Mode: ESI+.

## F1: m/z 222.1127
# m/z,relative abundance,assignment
58.065,495,C3H8N+ (loss of C9H8O3)
59.073,104,
70.065,67,C4H8N+ (loss of C8H8O3)
107.049,71,C7H7O+ (loss of C5H9NO2)
118.041,137,C8H6O+•
119.049,538,C8H7O+ (loss of C4H9NO2)
135.044,233,C8H7O2+ (loss of C4H9NO)
163.038,261,C9H7O3+ (loss of C3H9N)
178.123,221,C11H16NO+ (loss of CO2)
222.112,999,C12H16NO3+ precursor
Call: The ion is C12H16NO3+. Elutes at 3.0 min.

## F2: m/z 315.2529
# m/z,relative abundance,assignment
55.054,154,C4H7+
69.070,343,C5H9+
81.070,234,C6H9+
93.070,278,C7H9+
97.065,188,C6H9O+
97.101,141,C7H13+
121.101,431,C9H13+ (loss of C9H22O4)
139.112,510,C9H15O+ (loss of C9H20O3)
203.127,999,C10H19O4+ (loss of C8H16)
259.190,334,C14H27O4+ (loss of C4H8)
Call: Dibutyl sebacate, C18H34O4, [M+H]+, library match (level 2). SMILES CCCCOC(=O)CCCCCCCCC(=O)OCCCC. Belongs to Fatty Acyls. Elutes at 3.3 min.

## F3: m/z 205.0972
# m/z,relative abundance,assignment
55.935,169,
90.948,128,
118.065,329,C8H8N+ (loss of C3H5NO2)
132.081,101,C9H10N+ (loss of C2H3NO2)
144.080,149,C10H10N+ (loss of CH3NO2)
146.060,883,C9H8NO+ (loss of C2H5NO)
149.023,135,
159.091,134,C10H11N2+ (loss of CH2O2)
181.951,237,
188.070,999,C11H10NO2+ (loss of NH3)
Call: Tentative: Tryptophan (C11H12N2O2, [M+H]+), NC(Cc1c[nH]c2ccccc12)C(=O)O, or a close isomer. The spectrum does not separate it from O=C(O)CNCc1c[nH]c2ccccc12. Belongs to Indoles and derivatives. Elutes at 3.0 min.

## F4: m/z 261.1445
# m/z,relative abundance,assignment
56.050,35,C3H6N+
84.044,668,C4H6NO+ (loss of C7H15NO4)
86.060,38,C4H8NO+ (loss of C7H13NO4)
86.096,999,C5H12N+ (loss of C6H9NO5)
130.050,123,C5H8NO3+ (loss of C6H13NO2)
132.102,530,C6H14NO2+ (loss of C5H7NO3)
142.050,50,C6H8NO3+ (loss of C5H13NO2)
198.112,109,C10H16NO3+ (loss of CH5NO2)
244.117,97,C11H18NO5+ (loss of NH3)
261.144,218,C11H21N2O5+ precursor
Call: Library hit: gamma-Glutamylleucine; C11H20N2O5; [M+H]+; CC(C)CC(NC(=O)CCC(N)C(=O)O)C(=O)O. A positional isomer or stereoisomer could give the same spectrum. Elutes at 3.2 min.

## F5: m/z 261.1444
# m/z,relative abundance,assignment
56.050,21,C3H6N+
69.070,69,
84.044,547,C4H6NO+ (loss of C7H15NO4)
86.096,999,C5H12N+ (loss of C6H9NO5)
130.050,123,C5H8NO3+ (loss of C6H13NO2)
132.102,500,C6H14NO2+ (loss of C5H7NO3)
170.118,37,C9H16NO2+ (loss of C2H5NO3)
198.112,111,C10H16NO3+ (loss of CH5NO2)
244.117,93,C11H18NO5+ (loss of NH3)
261.144,230,C11H21N2O5+ precursor
Call: [M+H]+, C11H20N2O5, CC(C)CC(NC(=O)CCC(N)C(=O)O)C(=O)O, gamma-Glutamylleucine [level 2] Stereochemistry is not determined. Class: Organic acids and derivatives > Carboxylic acids and derivatives. Elutes at 3.2 min.

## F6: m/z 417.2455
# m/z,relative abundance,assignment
60.045,99,C2H6NO+
60.056,76,
70.065,288,C4H8N+
86.096,999,C5H12N+
115.086,64,C5H11N2O+
116.071,79,C5H10NO2+
156.114,64,C7H14N3O+
158.092,105,C6H12N3O2+
175.119,199,C6H15N4O2+
417.245,885,C17H33N6O6+ precursor
Call: C17H33N6O6+; most likely C17H32N6O6 as [M+H]+. No structure assigned. Likely class: Polypeptides. Elutes at 3.0 min.

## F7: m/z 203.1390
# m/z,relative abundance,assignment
55.054,55,C4H7+ (loss of C5H12N2O3)
72.081,999,C4H10N+ (loss of C5H9NO3)
86.096,27,
91.070,29,
112.112,51,C7H14N+ (loss of C2H5NO3)
116.971,25,
132.102,754,C6H14NO2+ (loss of C3H5NO)
143.118,152,C7H15N2O+ (loss of C2H4O2)
171.114,28,
203.139,56,C9H19N2O3+ precursor
Call: The ion is C9H19N2O3+. Likely class: Carboxylic acids and derivatives. Elutes at 3.1 min.

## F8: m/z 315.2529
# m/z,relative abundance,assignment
67.054,136,C5H7+
69.070,379,C5H9+
81.070,235,C6H9+
93.070,252,C7H9+
95.085,151,C7H11+
97.101,161,C7H13+
121.101,380,C9H13+ (loss of C9H22O4)
139.112,590,C9H15O+ (loss of C9H20O3)
203.128,999,C10H19O4+ (loss of C8H16)
259.190,447,C14H27O4+ (loss of C4H8)
Call: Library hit: Dibutyl sebacate; C18H34O4; [M+H]+; CCCCOC(=O)CCCCCCCCC(=O)OCCCC. Elutes at 3.2 min.

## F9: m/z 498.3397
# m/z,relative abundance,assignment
70.065,820,C4H8N+
86.096,576,C5H12N+
115.087,72,C5H11N2O+
140.082,93,C6H10N3O+
158.092,64,C6H12N3O2+
175.119,149,C6H15N4O2+
199.180,71,C11H23N2O+
255.145,106,C11H19N4O3+
272.173,69,
498.339,999,C23H44N7O5+ precursor
Call: C23H44N7O5+; most likely C23H43N7O5 as [M+H]+. No structure assigned. Likely class: Polypeptides. Elutes at 3.1 min.
Structure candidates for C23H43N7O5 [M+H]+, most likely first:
- CCC(C)C(N)C(=O)NC(C(=O)N1CCCC1C(=O)NC(CCCNC(=N)N)C(=O)O)C(C)CC (in silico): 0.06
- CCC(C)C(NC(=O)C(N)CC(C)C)C(=O)N1CCCC1C(=O)NC(CCCNC(=N)N)C(=O)O (in silico): 0.04
- CCC(C)C(N)C(=O)NC(CC(C)C)C(=O)N1CCCC1C(=O)NC(CCCNC(=N)N)C(=O)O (in silico): 0.04
- not listed: 0.86

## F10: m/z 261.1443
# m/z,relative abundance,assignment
69.070,101,
84.044,556,C4H6NO+ (loss of C7H15NO4)
86.096,999,C5H12N+ (loss of C6H9NO5)
102.123,24,
130.050,126,C5H8NO3+ (loss of C6H13NO2)
132.102,477,C6H14NO2+ (loss of C5H7NO3)
170.118,39,C9H16NO2+ (loss of C2H5NO3)
198.112,109,C10H16NO3+ (loss of CH5NO2)
244.118,91,C11H18NO5+ (loss of NH3)
261.144,205,C11H21N2O5+ precursor
Call: Neutral formula C11H20N2O5 ([M+H]+); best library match gamma-Glutamylleucine, SMILES CC(C)CC(NC(=O)CCC(N)C(=O)O)C(=O)O. A positional isomer or stereoisomer could give the same spectrum. Belongs to Organic acids and derivatives / Carboxylic acids and derivatives. Elutes at 3.1 min.

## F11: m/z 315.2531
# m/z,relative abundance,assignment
55.054,153,C4H7+
69.070,358,C5H9+
81.070,257,C6H9+
93.070,265,C7H9+
97.101,247,C7H13+
121.101,577,C9H13+ (loss of C9H22O4)
139.112,473,C9H15O+ (loss of C9H20O3)
149.097,155,C10H13O+ (loss of C8H22O3)
203.127,999,C10H19O4+ (loss of C8H16)
259.190,407,C14H27O4+ (loss of C4H8)
Call: Level 2: Dibutyl sebacate | C18H34O4 | [M+H]+ | C(CCCCCC(=O)OCCCC)CCC(=O)OCCCC. Elutes at 3.7 min.

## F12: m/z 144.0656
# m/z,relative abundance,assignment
68.049,83,C4H6N+ (loss of C2H4O3)
70.065,195,C4H8N+ (loss of C2H2O3)
84.044,206,C4H6NO+ (loss of C2H4O2)
84.960,200,
88.039,85,C3H6NO2+ (loss of C3H4O)
98.060,999,C5H8NO+ (loss of CH2O2)
98.096,195,
100.112,89,
116.972,166,
144.065,544,C6H10NO3+ precursor
Call: The ion is C6H10NO3+. Possibly formed in the source. Elutes at 3.2 min.

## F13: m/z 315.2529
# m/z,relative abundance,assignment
55.054,170,C4H7+
69.070,296,C5H9+
70.065,222,
81.070,196,C6H9+
93.070,245,C7H9+
97.101,176,C7H13+
121.101,504,C9H13+ (loss of C9H22O4)
139.112,557,C9H15O+ (loss of C9H20O3)
203.128,999,C10H19O4+ (loss of C8H16)
259.190,412,C14H27O4+ (loss of C4H8)
Call: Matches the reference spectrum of Dibutyl sebacate. Formula C18H34O4, ion [M+H]+, structure CCCCOC(=O)CCCCCCCCC(=O)OCCCC. Elutes at 3.4 min.

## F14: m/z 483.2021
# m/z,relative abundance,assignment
70.065,215,C4H8N+
83.060,55,C4H7N2+
84.081,25,
93.045,36,
104.053,26,
110.071,999,C5H8N3+
173.092,67,C7H13N2O3+
310.151,27,
311.116,155,C13H19N4O3S+ (loss of C7H12N2O3)
483.197,101,C20H31N6O6S+ precursor
Call: C20H31N6O6S+; most likely C20H30N6O6S as [M+H]+. No structure assigned. Likely class: Carboxylic acids and derivatives. Elutes at 3.2 min.
Structure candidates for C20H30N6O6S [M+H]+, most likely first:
- CSCCC(NC(C)=O)C(=O)NC(Cc1cnc[nH]1)C(=O)N1CCCC1C(=O)NCC(=O)O (in silico): 0.23
- not listed: 0.77

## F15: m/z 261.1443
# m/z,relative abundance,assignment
70.065,279,
84.044,612,C4H6NO+ (loss of C7H15NO4)
86.096,999,C5H12N+ (loss of C6H9NO5)
130.049,96,C5H8NO3+ (loss of C6H13NO2)
132.102,469,C6H14NO2+ (loss of C5H7NO3)
143.118,112,
172.117,58,
198.112,57,C10H16NO3+ (loss of CH5NO2)
242.200,44,
261.144,201,C11H21N2O5+ precursor
Call: C11H20N2O5, [M+H]+: gamma-Glutamylleucine or an isomer (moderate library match). CC(C)CC(NC(=O)CCC(N)C(=O)O)C(=O)O. Elutes at 3.3 min.

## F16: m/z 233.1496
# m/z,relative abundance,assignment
60.045,446,C2H6NO+ (loss of C8H15NO3)
61.040,28,
69.070,41,C5H9+ (loss of C5H12N2O4)
80.038,27,
86.096,999,C5H12N+ (loss of C5H9NO4)
87.056,44,C3H7N2O+ (loss of C7H14O3)
128.107,59,C7H14NO+ (loss of C3H7NO3)
146.117,471,C7H16NO2+ (loss of C3H5NO2)
173.128,372,C8H17N2O2+ (loss of C2H4O2)
233.149,122,C10H21N2O4+ precursor
Call: C10H21N2O4+; most likely C10H20N2O4 as [M+H]+. No structure assigned. Likely class: Carboxylic acids and derivatives. Elutes at 3.6 min.
Structure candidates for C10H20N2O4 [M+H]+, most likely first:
- CCC(C)C(NC(=O)C(N)CO)C(=O)OC (in silico): 0.12
- not listed: 0.88

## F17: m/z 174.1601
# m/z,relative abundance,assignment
58.065,56,C3H8N+ (loss of C5H12N2O)
84.081,26,
86.096,106,C5H12N+ (loss of C3H8N2O)
103.123,111,C5H15N2+ (loss of C3H5NO)
129.102,999,C6H13N2O+ (loss of C2H7N)
174.160,79,C8H20N3O+ precursor
Call: The ion is C8H20N3O+. Elutes at 3.1 min.
Structure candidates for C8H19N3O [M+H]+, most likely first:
- 1-[3-(dimethylamino)propyl]-3-ethylurea, CCNC(=O)NCCCN(C)C: 0.30
- 3-[3-(dimethylamino)propyl]-1,1-dimethylurea, CN(C)CCCNC(=O)N(C)C: 0.03
- not listed: 0.67

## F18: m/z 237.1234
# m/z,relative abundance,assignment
62.916,50,
86.096,107,C5H12N+ (loss of C7H5NO3)
120.081,999,C8H10N+ (loss of C4H7NO3)
166.086,750,C9H12NO2+ (loss of C3H5NO)
204.917,61,
225.931,63,
237.125,114,C12H17N2O3+ precursor
Call: C12H17N2O3+; most likely C12H16N2O3 as [M+H]+. No structure assigned. Likely class: Carboxylic acids and derivatives. Elutes at 3.0 min.
Structure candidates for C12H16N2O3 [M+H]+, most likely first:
- Ala-phe, CC(N)C(=O)NC(Cc1ccccc1)C(=O)O: 0.30
- not listed: 0.70

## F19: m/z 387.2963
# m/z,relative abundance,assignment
70.065,57,C4H8N+
72.081,63,C4H10N+
84.081,999,C5H10N+
86.096,52,C5H12N+
129.138,62,C7H17N2+
138.127,30,
183.149,117,C10H19N2O+
228.207,46,C12H26N3O+ (loss of C7H13NO3)
274.212,60,C13H28N3O3+ (loss of C6H11NO)
387.296,725,C19H39N4O4+ precursor
Call: C19H39N4O4+; most likely C19H38N4O4 as [M+H]+. No structure assigned. Likely class: Carboxylic acids and derivatives. Elutes at 3.1 min.

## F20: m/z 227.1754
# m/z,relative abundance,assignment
69.070,116,C5H9+ (loss of C7H14N2O2)
70.065,133,C4H8N+ (loss of C8H15NO2)
79.054,119,C6H7+ (loss of C6H16N2O2)
96.076,45,
96.081,298,C6H10N+ (loss of C6H13NO2)
97.065,52,C6H9O+ (loss of C6H14N2O)
100.112,47,C6H14N+ (loss of C6H9NO2)
114.091,269,C6H12NO+ (loss of C6H11NO)
209.165,138,C12H21N2O+ (loss of H2O)
227.175,999,C12H23N2O2+ precursor
Call: The ion is C12H23N2O2+. Elutes at 3.0 min.

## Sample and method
Organism or sample type: Mus musculus
Acquired on: Q Exactive
Study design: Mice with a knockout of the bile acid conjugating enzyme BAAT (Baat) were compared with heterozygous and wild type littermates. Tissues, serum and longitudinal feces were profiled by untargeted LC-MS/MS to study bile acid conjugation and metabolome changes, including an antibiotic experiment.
Material: ileum
Genotype: wild type
Extract: 70% methanol
Title: BAAT knockout mouse metabolome
